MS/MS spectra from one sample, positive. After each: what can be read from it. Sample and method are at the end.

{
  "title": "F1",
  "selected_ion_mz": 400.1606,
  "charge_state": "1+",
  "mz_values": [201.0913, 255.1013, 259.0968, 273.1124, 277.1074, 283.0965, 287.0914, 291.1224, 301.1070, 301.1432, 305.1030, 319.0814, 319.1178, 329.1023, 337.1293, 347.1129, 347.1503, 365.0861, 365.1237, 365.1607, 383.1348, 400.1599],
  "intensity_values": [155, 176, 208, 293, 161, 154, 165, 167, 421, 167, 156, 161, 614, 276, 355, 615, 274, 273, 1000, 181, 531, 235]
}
C18H26NO9+; most likely C18H22O9 as [M+NH4]+. No structure assigned. Retention 3.4 min.
Assigned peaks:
400.1599 C18H26NO9+ precursor
383.1348 C18H23O9+
365.1237 C18H21O8+
347.1129 C18H19O7+
337.1293 C17H21O7+
329.1023 C18H17O6+
319.1178 C17H19O6+
319.0814 C16H15O7+
305.1030 C16H17O6+
301.1070 C17H17O5+
291.1224 C16H19O5+
287.0914 C16H15O5+
283.0965 C17H15O4+
277.1074 C15H17O5+
273.1124 C16H17O4+
259.0968 C15H15O4+
255.1013 C16H15O3+
201.0913 C13H13O2+

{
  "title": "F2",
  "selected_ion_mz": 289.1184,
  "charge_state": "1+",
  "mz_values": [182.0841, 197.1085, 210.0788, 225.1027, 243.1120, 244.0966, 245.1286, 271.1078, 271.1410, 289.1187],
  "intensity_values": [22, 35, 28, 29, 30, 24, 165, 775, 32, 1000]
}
C15H17N2O4+; most likely C15H16N2O4 as [M+H]+. No structure assigned. Retention 3.3 min.
Assigned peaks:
289.1187 C15H17N2O4+ precursor
271.1078 C15H15N2O3+
245.1286 C14H17N2O2+

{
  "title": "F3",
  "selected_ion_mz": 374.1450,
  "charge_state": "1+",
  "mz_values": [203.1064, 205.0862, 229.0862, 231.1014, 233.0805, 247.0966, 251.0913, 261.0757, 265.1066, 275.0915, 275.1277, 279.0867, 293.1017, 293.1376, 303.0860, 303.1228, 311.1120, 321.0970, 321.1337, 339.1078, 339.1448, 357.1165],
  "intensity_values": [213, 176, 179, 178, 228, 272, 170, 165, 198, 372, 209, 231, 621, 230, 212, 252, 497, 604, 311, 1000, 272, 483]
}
C16H24NO9+; most likely C16H20O9 as [M+NH4]+. No structure assigned. Retention 3.2 min.
Assigned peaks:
357.1165 C16H21O9+
339.1078 C16H19O8+
321.0970 C16H17O7+
311.1120 C15H19O7+
303.0860 C16H15O6+
293.1017 C15H17O6+
279.0867 C14H15O6+
275.0915 C15H15O5+
265.1066 C14H17O5+
261.0757 C14H13O5+
251.0913 C13H15O5+
247.0966 C14H15O4+
233.0805 C13H13O4+
231.1014 C14H15O3+
229.0862 C14H13O3+
205.0862 C12H13O3+
203.1064 C13H15O2+

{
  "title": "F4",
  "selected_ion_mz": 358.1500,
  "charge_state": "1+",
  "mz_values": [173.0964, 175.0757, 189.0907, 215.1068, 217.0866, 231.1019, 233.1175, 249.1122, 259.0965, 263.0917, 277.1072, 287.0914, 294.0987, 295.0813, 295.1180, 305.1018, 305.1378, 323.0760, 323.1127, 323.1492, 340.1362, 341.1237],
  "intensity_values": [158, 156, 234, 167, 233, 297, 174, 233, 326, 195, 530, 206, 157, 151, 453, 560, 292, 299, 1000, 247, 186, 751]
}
Composition C16H24NO8+; not identified further. Retention 3.2 min.
Assigned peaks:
341.1237 C16H21O8+
323.1127 C16H19O7+
305.1018 C16H17O6+
295.1180 C15H19O6+
295.0813 C14H15O7+
294.0987 C14H16NO6+
287.0914 C16H15O5+
277.1072 C15H17O5+
263.0917 C14H15O5+
259.0965 C15H15O4+
249.1122 C14H17O4+
233.1175 C14H17O3+
231.1019 C14H15O3+
217.0866 C13H13O3+
215.1068 C14H15O2+
189.0907 C12H13O2+
175.0757 C11H11O2+
173.0964 C12H13O+

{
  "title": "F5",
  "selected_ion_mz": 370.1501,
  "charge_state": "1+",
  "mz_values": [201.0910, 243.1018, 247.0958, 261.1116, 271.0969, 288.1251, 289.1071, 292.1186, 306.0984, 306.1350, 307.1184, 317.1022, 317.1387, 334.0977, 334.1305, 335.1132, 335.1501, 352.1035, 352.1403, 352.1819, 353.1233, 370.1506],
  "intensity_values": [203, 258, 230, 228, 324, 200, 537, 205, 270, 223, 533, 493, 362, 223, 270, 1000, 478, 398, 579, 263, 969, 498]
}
Composition C17H24NO8+; not identified further. Retention 3.3 min.
Assigned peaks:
370.1506 C17H24NO8+ precursor
353.1233 C17H21O8+
352.1403 C17H22NO7+
335.1132 C17H19O7+
317.1022 C17H17O6+
307.1184 C16H19O6+
306.1350 C16H20NO5+
306.0984 C15H16NO6+
292.1186 C15H18NO5+
289.1071 C16H17O5+
271.0969 C16H15O4+
261.1116 C15H17O4+
247.0958 C14H15O4+
243.1018 C15H15O3+
201.0910 C13H13O2+

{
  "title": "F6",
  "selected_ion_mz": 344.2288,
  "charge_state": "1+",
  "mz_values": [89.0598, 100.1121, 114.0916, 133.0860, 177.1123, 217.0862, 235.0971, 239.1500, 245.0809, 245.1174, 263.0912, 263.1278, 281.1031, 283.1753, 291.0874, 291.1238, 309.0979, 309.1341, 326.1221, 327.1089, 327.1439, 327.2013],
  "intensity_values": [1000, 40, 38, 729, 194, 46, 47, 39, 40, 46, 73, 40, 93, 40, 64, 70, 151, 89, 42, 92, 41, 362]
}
heptaethylene glycol, OCCOCCOCCOCCOCCOCCOCCO or a close isomer (C14H30O8, [M+NH4]+). Retention 3.3 min.
Candidates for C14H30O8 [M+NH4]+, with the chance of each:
0.15 heptaethylene glycol, OCCOCCOCCOCCOCCOCCOCCO
0.85 other
Assigned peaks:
327.2013 C14H31O8+
283.1753 C12H27O7+
177.1123 C8H17O4+
133.0860 C6H13O3+
89.0598 C4H9O2+

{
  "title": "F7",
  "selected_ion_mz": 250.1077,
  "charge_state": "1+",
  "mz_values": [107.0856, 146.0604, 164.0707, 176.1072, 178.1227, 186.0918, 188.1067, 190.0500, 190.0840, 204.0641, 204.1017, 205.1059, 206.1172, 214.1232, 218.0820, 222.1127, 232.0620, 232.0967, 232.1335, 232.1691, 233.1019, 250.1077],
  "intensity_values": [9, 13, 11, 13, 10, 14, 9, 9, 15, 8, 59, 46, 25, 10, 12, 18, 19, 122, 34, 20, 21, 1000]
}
Composition C13H16NO4+; not identified further. Retention 3.4 min.
Assigned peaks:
250.1077 C13H16NO4+ precursor
232.0967 C13H14NO3+
222.1127 C12H16NO3+
218.0820 C12H12NO3+
206.1172 C12H16NO2+
204.1017 C12H14NO2+
190.0500 C10H8NO3+
188.1067 C12H14NO+
186.0918 C12H12NO+
178.1227 C11H16NO+
176.1072 C11H14NO+
164.0707 C9H10NO2+
146.0604 C9H8NO+
107.0856 C8H11+

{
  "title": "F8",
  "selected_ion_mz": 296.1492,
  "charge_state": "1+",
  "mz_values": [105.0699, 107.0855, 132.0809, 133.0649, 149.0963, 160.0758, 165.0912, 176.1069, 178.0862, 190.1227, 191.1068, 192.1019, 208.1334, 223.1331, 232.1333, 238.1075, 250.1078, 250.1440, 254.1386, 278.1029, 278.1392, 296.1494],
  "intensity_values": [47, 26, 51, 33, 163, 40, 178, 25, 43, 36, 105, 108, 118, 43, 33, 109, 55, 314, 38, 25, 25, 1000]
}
Composition C15H22NO5+; not identified further. Retention 3.3 min.
Assigned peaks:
296.1494 C15H22NO5+ precursor
278.1392 C15H20NO4+
254.1386 C13H20NO4+
250.1440 C14H20NO3+
250.1078 C13H16NO4+
238.1075 C12H16NO4+
232.1333 C14H18NO2+
223.1331 C13H19O3+
208.1334 C12H18NO2+
192.1019 C11H14NO2+
191.1068 C12H15O2+
190.1227 C12H16NO+
178.0862 C10H12NO2+
176.1069 C11H14NO+
165.0912 C10H13O2+
160.0758 C10H10NO+
149.0963 C10H13O+
133.0649 C9H9O+
132.0809 C9H10N+
107.0855 C8H11+
105.0699 C8H9+

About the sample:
Source given for the study: environmental samples
Instrument: Q Exactive
Material: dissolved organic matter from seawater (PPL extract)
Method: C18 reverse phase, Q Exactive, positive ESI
Extract: solid phase extraction (PPL), methanol
Project: Lab ETNP 2017 and 2018
Tags: DOM, marine metabolomes
Accession: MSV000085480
